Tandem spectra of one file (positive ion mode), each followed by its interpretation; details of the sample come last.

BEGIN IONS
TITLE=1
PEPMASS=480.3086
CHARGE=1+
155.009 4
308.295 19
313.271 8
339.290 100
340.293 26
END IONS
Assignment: Fragment formulas: 339.290 C21H39O3+, 308.295 C20H38NO+. lysophosphatidylethanolamine; LPE 18:1; C23H46NO7P; [M+H]+. Retention time: 429 s.

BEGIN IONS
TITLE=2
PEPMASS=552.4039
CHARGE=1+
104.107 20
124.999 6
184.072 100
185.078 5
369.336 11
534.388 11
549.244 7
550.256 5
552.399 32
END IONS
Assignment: Fragments: 369.336 C23H45O3+, 184.072 C5H15NO4P+, 104.107 C5H14NO+. Level 3: LPC 20:0 | C28H58NO7P | [M+H]+. Retention time: 498 s.

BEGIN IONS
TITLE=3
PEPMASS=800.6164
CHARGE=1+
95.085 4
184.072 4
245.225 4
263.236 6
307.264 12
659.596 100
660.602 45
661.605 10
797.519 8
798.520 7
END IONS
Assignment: Assigned ions: 659.596 C43H79O4+, 307.264 C20H35O2+, 263.236 C18H31O+, 95.085 C7H11+. phosphatidylethanolamine; PE 40:2; C45H86NO8P; [M+H]+. Sum composition; the individual chains are not resolved. Retention time: 607 s.

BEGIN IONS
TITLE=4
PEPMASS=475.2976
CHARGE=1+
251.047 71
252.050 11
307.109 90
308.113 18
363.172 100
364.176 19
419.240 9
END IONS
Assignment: Fragment formulas: 363.172 C20H28O4P+, 307.109 C16H20O4P+, 251.047 C12H12O4P+. Ion C28H44O4P+, likely [M+H]+ of C28H43O4P; structure open. Class: Organic phosphoric acids and derivatives. (p = 0.90). Retention time: 493 s.
Structure candidates for C28H43O4P [M+H]+, most likely first: bis(2,4-ditert-butylphenyl) hydrogen phosphate, CC(C)(C)c1ccc(OP(=O)(O)Oc2ccc(C(C)(C)C)cc2C(C)(C)C)c(C(C)(C)C)c1 30% | bis(2,6-ditert-butylphenyl) hydrogen phosphate, CC(C)(C)c1cccc(C(C)(C)C)c1OP(=O)(O)Oc1c(C(C)(C)C)cccc1C(C)(C)C 7% | CC(C)(C)CC(C)(C)c1ccc(OP(=O)(O)Oc2ccc(C(C)(C)CC(C)(C)C)cc2)cc1 4% | bis(3,5-ditert-butylphenyl) hydrogen phosphate, CC(C)(C)c1cc(OP(=O)(O)Oc2cc(C(C)(C)C)cc(C(C)(C)C)c2)cc(C(C)(C)C)c1 3% | other 56%

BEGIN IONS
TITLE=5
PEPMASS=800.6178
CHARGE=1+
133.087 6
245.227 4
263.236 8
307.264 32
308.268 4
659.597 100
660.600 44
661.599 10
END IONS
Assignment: Fragments: 659.597 C43H79O4+, 307.264 C20H35O2+. PE 40:2, C45H86NO8P, [M+H]+; phosphatidylethanolamine by its class-specific fragments. Retention time: 616 s.

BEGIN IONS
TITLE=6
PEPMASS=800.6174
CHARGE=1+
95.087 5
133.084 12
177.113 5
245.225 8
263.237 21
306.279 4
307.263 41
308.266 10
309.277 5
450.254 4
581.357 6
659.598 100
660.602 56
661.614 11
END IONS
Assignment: Fragments are those of a phosphatidylethanolamine. Mass fits PE 40:2, C45H86NO8P, as [M+H]+. Retention time: 624 s.

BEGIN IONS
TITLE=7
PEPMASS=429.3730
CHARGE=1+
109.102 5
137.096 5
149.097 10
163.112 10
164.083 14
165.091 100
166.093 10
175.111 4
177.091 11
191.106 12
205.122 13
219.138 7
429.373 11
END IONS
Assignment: Peaks explained: 205.122 C13H17O2+, 191.106 C12H15O2+, 165.091 C10H13O2+. Ion C29H49O2+, likely [M+H]+ of C29H48O2; structure open. (p = 0.74). Retention time: 588 s.
Structure candidates for C29H48O2 [M+H]+, most likely first: C=C(C)CCCC(C)CCCC(C)CCCC1(C)CCc2c(C)c(O)c(C)c(C)c2O1 30% | C=C(C)C(CCC(C)CCCC(C)C)CCC1(C)CCc2c(C)c(O)c(C)c(C)c2O1 3% | other 67%

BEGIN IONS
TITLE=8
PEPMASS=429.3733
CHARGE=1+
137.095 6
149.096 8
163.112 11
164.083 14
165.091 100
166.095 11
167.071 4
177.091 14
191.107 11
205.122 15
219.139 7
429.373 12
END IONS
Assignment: Ion formula C29H49O2+; adduct and structure open. Class: Prenol lipids. (p = 0.96). Retention time: 621 s.

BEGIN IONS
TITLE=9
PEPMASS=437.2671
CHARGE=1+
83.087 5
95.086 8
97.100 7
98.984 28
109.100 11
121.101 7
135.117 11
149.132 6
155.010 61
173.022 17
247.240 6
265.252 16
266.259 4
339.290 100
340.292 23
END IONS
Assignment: Main product ions: 339.290 C21H39O3+, 155.010 C3H8O5P+. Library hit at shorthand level: LPA 18:1 | C21H41O7P | [M+H]+. Retention time: 456 s.

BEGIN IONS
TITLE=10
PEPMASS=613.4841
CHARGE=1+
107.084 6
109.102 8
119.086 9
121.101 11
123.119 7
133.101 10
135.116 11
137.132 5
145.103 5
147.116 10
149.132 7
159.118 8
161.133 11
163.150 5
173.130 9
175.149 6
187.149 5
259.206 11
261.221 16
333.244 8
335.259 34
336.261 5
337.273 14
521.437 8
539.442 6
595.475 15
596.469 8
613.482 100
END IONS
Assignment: Fragment formulas: 337.273 C21H37O3+, 335.259 C21H35O3+, 261.221 C18H29O+, 259.206 C18H27O+, 161.133 C12H17+, 121.101 C9H13+. Ion C39H65O5+, likely [M+H]+ of C39H64O5; structure open. (p = 0.94). Retention time: 609 s.

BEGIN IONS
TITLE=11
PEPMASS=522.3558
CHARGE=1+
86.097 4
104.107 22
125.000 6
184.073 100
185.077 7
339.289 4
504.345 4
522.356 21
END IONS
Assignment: Main product ions: 184.073 C5H15NO4P+, 125.000 C2H6O4P+, 104.107 C5H14NO+, 86.097 C5H12N+. LPC 18:1, C26H52NO7P, [M+H]+; lysophosphatidylcholine by its class-specific fragments. Retention time: 432 s.

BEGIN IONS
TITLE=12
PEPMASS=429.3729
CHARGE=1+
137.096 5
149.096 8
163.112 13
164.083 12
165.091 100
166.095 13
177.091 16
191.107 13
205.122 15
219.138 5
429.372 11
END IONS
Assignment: Peaks explained: 205.122 C13H17O2+, 191.107 C12H15O2+, 177.091 C11H13O2+, 165.091 C10H13O2+, 163.112 C11H15O+, 149.096 C10H13O+. Ion formula C29H49O2+; adduct and structure open. Class: Prenol lipids. (p = 0.96). Retention time: 590 s.

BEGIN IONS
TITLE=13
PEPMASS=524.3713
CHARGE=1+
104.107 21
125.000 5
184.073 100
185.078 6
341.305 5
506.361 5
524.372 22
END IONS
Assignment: Fragment formulas: 506.361 C26H53NO6P+, 184.073 C5H15NO4P+, 125.000 C2H6O4P+, 104.107 C5H14NO+. LPC 18:0, C26H54NO7P, [M+H]+; lysophosphatidylcholine by its class-specific fragments. The spectrum gives chain length, not branching or attachment site. Retention time: 460 s.

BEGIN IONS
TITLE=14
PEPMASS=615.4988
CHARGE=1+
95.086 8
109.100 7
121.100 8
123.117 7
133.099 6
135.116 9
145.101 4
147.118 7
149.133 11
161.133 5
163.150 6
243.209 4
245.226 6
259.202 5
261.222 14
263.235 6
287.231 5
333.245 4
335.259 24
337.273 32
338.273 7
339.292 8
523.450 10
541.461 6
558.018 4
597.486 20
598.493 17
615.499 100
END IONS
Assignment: Fragment formulas: 597.486 C39H65O4+, 337.273 C21H37O3+, 335.259 C21H35O3+, 261.222 C18H29O+. Ion formula probably C39H67O5+. Retention time: 628 s.

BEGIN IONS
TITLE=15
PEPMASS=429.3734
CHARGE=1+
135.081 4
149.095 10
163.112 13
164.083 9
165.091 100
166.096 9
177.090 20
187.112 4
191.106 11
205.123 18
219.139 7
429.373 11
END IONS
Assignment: Main product ions: 205.123 C13H17O2+, 177.090 C11H13O2+, 165.091 C10H13O2+, 163.112 C11H15O+. Ion formula C29H49O2+; adduct and structure open. (p = 0.96). Retention time: 794 s.

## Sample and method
Source given for the study: food metagenome
Instrument: maXis
Method: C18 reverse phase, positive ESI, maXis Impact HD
Material: food
Extract: ethanol-water
Title: GFOP - Food - Plate1-26;28
